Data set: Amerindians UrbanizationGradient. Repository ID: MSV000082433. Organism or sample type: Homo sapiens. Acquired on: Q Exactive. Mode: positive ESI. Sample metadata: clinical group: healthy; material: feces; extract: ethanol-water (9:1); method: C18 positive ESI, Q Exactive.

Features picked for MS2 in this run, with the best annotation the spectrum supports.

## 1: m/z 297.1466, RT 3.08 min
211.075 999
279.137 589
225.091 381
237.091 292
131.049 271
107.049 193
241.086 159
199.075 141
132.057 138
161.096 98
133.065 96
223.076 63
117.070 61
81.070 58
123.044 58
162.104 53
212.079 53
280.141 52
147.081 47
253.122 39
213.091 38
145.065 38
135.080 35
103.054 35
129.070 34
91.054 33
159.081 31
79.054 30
C19H21O3+; most likely C19H20O3 as [M+H]+. No structure assigned. Confidence 0.97.
Candidates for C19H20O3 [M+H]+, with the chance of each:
  Acerogenin L, O=C1CCCCc2ccc(cc2)Oc2cc(ccc2O)CC1, p=0.06
  Oc1ccc2cc1Oc1ccc(cc1)CCC(O)CCC=C2 (in silico), p=0.04
  not listed, p=0.90
Assigned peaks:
  81.070 = C6H9+
  107.049 = C7H7O+
  117.070 = C9H9+
  123.044 = C7H7O2+
  131.049 = C9H7O+
  132.057 = C9H8O+•
  133.065 = C9H9O+
  147.081 = C10H11O+
  161.096 = C11H13O+
  199.075 = C13H11O2+
  211.075 = C14H11O2+
  223.076 = C15H11O2+
  225.091 = C15H13O2+
  237.091 = C16H13O2+
  241.086 = C15H13O3+
  279.137 = C19H19O2+

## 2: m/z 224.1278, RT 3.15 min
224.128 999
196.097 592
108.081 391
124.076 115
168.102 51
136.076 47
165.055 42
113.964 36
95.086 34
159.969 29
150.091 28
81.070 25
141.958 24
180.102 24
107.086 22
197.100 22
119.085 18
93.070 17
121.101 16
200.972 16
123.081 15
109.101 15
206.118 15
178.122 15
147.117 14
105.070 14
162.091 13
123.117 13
Best ion formula, uncertain: C12H18NO3+. Confidence 0.62.
Assigned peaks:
  81.070 = C6H9+
  95.086 = C7H11+
  108.081 = C7H10N+
  124.076 = C7H10NO+
  136.076 = C8H10NO+
  150.091 = C9H12NO+
  165.055 = C9H9O3+
  168.102 = C9H14NO2+
  196.097 = C10H14NO3+
  224.128 = C12H18NO3+ (precursor)

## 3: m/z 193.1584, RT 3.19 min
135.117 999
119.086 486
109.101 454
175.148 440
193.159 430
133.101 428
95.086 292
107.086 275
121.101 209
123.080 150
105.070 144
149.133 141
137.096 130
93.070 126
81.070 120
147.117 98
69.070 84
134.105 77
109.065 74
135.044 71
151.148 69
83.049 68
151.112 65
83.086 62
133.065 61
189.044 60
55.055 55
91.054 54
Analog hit: 12-Hydroxy lauric acid | O=C(O)CCCCCCCCCCCO | [M+H-2H2O]+ | delta +12.0000 | +C. Ion formula C13H21O+. The scaffold is a hypothesis.
Assigned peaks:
  55.055 = C4H7+
  69.070 = C5H9+
  81.070 = C6H9+
  83.049 = C5H7O+
  83.086 = C6H11+
  91.054 = C7H7+
  93.070 = C7H9+
  95.086 = C7H11+
  105.070 = C8H9+
  107.086 = C8H11+
  109.065 = C7H9O+
  109.101 = C8H13+
  119.086 = C9H11+
  121.101 = C9H13+
  123.080 = C8H11O+
  133.101 = C10H13+
  135.117 = C10H15+
  137.096 = C9H13O+
  147.117 = C11H15+
  149.133 = C11H17+
  151.112 = C10H15O+
  151.148 = C11H19+
  175.148 = C13H19+
  193.159 = C13H21O+ (precursor)

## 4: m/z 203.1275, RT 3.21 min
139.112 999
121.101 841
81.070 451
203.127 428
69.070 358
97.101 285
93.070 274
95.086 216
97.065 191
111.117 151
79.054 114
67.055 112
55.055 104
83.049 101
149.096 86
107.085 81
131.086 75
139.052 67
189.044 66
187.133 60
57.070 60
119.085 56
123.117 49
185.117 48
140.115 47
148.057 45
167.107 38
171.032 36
Level 2: Sebacic acid | C10H18O4 | [M+H]+ | O=C(O)CCCCCCCCC(=O)O In shorthand, FA 10:1;O2.
Assigned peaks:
  55.055 = C4H7+
  67.055 = C5H7+
  69.070 = C5H9+
  79.054 = C6H7+
  81.070 = C6H9+
  83.049 = C5H7O+
  93.070 = C7H9+
  95.086 = C7H11+
  97.065 = C6H9O+
  97.101 = C7H13+
  107.085 = C8H11+
  111.117 = C8H15+
  121.101 = C9H13+
  131.086 = C10H11+
  139.112 = C9H15O+
  149.096 = C10H13O+
  203.127 = C10H19O4+ (precursor)

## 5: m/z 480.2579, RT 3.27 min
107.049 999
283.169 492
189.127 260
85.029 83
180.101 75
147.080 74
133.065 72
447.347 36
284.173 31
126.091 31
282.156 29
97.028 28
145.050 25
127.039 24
[M+NH4]+ of 2-[1,7-bis(4-hydroxyphenyl)heptan-3-yloxy]-6-(hydroxymethyl)oxane-3,4,5-triol (C25H34O8); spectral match. OCC1OC(OC(CCCCc2ccc(O)cc2)CCc2ccc(O)cc2)C(O)C(O)C1O Regioisomers cannot be ruled out by MS2.
Assigned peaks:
  85.029 = C4H5O2+
  107.049 = C7H7O+
  133.065 = C9H9O+
  147.080 = C10H11O+
  189.127 = C13H17O+
  283.169 = C19H23O2+

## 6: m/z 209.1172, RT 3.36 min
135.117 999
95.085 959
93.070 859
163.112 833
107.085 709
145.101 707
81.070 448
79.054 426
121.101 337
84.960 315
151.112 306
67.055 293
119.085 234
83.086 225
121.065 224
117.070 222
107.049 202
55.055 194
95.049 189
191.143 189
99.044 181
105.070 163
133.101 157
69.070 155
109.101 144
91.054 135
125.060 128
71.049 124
The ion is C12H17O3+. Confidence 1.00.
Assigned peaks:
  55.055 = C4H7+
  67.055 = C5H7+
  69.070 = C5H9+
  71.049 = C4H7O+
  79.054 = C6H7+
  81.070 = C6H9+
  83.086 = C6H11+
  91.054 = C7H7+
  93.070 = C7H9+
  95.049 = C6H7O+
  95.085 = C7H11+
  99.044 = C5H7O2+
  105.070 = C8H9+
  107.049 = C7H7O+
  107.085 = C8H11+
  109.101 = C8H13+
  117.070 = C9H9+
  119.085 = C9H11+
  121.065 = C8H9O+
  121.101 = C9H13+
  125.060 = C7H9O2+
  133.101 = C10H13+
  135.117 = C10H15+
  145.101 = C11H13+
  151.112 = C10H15O+
  163.112 = C11H15O+

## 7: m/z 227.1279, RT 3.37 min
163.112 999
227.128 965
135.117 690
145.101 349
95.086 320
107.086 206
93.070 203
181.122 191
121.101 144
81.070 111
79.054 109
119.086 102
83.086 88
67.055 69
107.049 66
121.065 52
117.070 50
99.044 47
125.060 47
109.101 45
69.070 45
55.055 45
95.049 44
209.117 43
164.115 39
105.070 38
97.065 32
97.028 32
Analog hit: Dodecanedioic acid | O=C(O)CCCCCCCCCCC(=O)O | [M+H]+ | delta -4.0313 | -H4. Ion C12H19O4+, neutral C12H18O4. Suggests four fewer hydrogens (two more double bonds or rings). The formula is firmer than the structure.
Assigned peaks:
  55.055 = C4H7+
  67.055 = C5H7+
  69.070 = C5H9+
  79.054 = C6H7+
  81.070 = C6H9+
  83.086 = C6H11+
  93.070 = C7H9+
  95.049 = C6H7O+
  95.086 = C7H11+
  97.028 = C5H5O2+
  97.065 = C6H9O+
  105.070 = C8H9+
  107.049 = C7H7O+
  107.086 = C8H11+
  109.101 = C8H13+
  117.070 = C9H9+
  119.086 = C9H11+
  121.065 = C8H9O+
  121.101 = C9H13+
  125.060 = C7H9O2+
  135.117 = C10H15+
  145.101 = C11H13+
  163.112 = C11H15O+
  181.122 = C11H17O2+
  209.117 = C12H17O3+
  227.128 = C12H19O4+ (precursor)

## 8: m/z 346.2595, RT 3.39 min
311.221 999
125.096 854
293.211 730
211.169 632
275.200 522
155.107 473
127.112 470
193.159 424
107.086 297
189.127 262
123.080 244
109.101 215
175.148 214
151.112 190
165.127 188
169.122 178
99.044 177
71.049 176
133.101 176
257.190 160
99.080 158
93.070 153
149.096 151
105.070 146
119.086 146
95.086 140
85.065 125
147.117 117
C18H36NO5+; most likely C18H32O5 as [M+NH4]+. No structure assigned. Confidence 0.90.
Assigned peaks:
  71.049 = C4H7O+
  85.065 = C5H9O+
  93.070 = C7H9+
  95.086 = C7H11+
  99.044 = C5H7O2+
  99.080 = C6H11O+
  105.070 = C8H9+
  107.086 = C8H11+
  109.101 = C8H13+
  119.086 = C9H11+
  123.080 = C8H11O+
  125.096 = C8H13O+
  127.112 = C8H15O+
  133.101 = C10H13+
  147.117 = C11H15+
  149.096 = C10H13O+
  151.112 = C10H15O+
  155.107 = C9H15O2+
  165.127 = C11H17O+
  169.122 = C10H17O2+
  175.148 = C13H19+
  189.127 = C13H17O+
  211.169 = C13H23O2+
  257.190 = C18H25O+
  275.200 = C18H27O2+
  293.211 = C18H29O3+
  311.221 = C18H31O4+

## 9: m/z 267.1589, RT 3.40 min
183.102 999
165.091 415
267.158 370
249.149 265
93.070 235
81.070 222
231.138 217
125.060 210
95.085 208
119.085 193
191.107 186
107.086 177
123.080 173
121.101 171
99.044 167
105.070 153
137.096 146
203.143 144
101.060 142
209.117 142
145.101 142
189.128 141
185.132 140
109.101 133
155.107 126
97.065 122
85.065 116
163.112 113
The ion is C15H23O4+. Confidence 1.00.
Assigned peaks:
  81.070 = C6H9+
  85.065 = C5H9O+
  93.070 = C7H9+
  95.085 = C7H11+
  97.065 = C6H9O+
  99.044 = C5H7O2+
  101.060 = C5H9O2+
  105.070 = C8H9+
  107.086 = C8H11+
  109.101 = C8H13+
  119.085 = C9H11+
  121.101 = C9H13+
  123.080 = C8H11O+
  125.060 = C7H9O2+
  137.096 = C9H13O+
  145.101 = C11H13+
  155.107 = C9H15O2+
  163.112 = C11H15O+
  165.091 = C10H13O2+
  183.102 = C10H15O3+
  185.132 = C14H17+
  189.128 = C13H17O+
  191.107 = C12H15O2+
  203.143 = C14H19O+
  209.117 = C12H17O3+
  231.138 = C15H19O2+
  249.149 = C15H21O3+
  267.158 = C15H23O4+ (precursor)

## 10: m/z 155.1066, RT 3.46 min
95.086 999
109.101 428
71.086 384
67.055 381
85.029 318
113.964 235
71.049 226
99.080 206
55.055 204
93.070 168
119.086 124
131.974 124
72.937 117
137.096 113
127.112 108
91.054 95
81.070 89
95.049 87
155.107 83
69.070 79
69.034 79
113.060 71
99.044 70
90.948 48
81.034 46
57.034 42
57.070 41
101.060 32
The ion is C9H15O2+. Confidence 1.00.
Assigned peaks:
  55.055 = C4H7+
  57.034 = C3H5O+
  57.070 = C4H9+
  67.055 = C5H7+
  69.034 = C4H5O+
  69.070 = C5H9+
  71.049 = C4H7O+
  71.086 = C5H11+
  81.034 = C5H5O+
  81.070 = C6H9+
  85.029 = C4H5O2+
  91.054 = C7H7+
  93.070 = C7H9+
  95.049 = C6H7O+
  95.086 = C7H11+
  99.044 = C5H7O2+
  99.080 = C6H11O+
  109.101 = C8H13+
  113.060 = C6H9O2+
  119.086 = C9H11+
  127.112 = C8H15O+
  137.096 = C9H13O+
  155.107 = C9H15O2+ (precursor)

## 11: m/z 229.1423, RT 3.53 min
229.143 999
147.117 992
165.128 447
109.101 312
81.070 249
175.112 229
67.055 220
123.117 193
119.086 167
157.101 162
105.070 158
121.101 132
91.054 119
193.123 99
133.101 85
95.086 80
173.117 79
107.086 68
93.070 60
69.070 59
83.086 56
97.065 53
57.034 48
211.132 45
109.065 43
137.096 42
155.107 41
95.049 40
Level 3: C12H20O4 | [M+H]+ | FA 12:2;O2 or isomer. Only the carbons, unsaturation and extra oxygens of the chain are known.
Assigned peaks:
  57.034 = C3H5O+
  67.055 = C5H7+
  69.070 = C5H9+
  81.070 = C6H9+
  83.086 = C6H11+
  91.054 = C7H7+
  93.070 = C7H9+
  95.049 = C6H7O+
  95.086 = C7H11+
  97.065 = C6H9O+
  105.070 = C8H9+
  107.086 = C8H11+
  109.065 = C7H9O+
  109.101 = C8H13+
  119.086 = C9H11+
  121.101 = C9H13+
  123.117 = C9H15+
  133.101 = C10H13+
  147.117 = C11H15+
  157.101 = C12H13+
  165.128 = C11H17O+
  175.112 = C12H15O+
  193.123 = C12H17O2+
  229.143 = C12H21O4+ (precursor)

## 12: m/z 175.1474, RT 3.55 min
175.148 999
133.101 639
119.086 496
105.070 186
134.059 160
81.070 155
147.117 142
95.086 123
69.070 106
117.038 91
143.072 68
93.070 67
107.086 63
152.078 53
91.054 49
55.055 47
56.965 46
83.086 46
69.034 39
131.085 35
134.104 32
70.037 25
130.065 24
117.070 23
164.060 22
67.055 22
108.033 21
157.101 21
The ion is C13H19+. Confidence 1.00.
Candidates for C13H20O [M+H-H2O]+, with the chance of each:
  2,5,5-trimethyl-1,3,6,7-tetrahydronaphthalen-2-ol, CC1(O)CC=C2C(=CCCC2(C)C)C1, p=0.12
  CC1=CC2=CC(O)CC(C)(C)C2CC1 (in silico), p=0.03
  not listed, p=0.85
Assigned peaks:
  55.055 = C4H7+
  69.070 = C5H9+
  81.070 = C6H9+
  83.086 = C6H11+
  91.054 = C7H7+
  93.070 = C7H9+
  95.086 = C7H11+
  105.070 = C8H9+
  107.086 = C8H11+
  119.086 = C9H11+
  131.085 = C10H11+
  133.101 = C10H13+
  147.117 = C11H15+
  175.148 = C13H19+ (precursor)
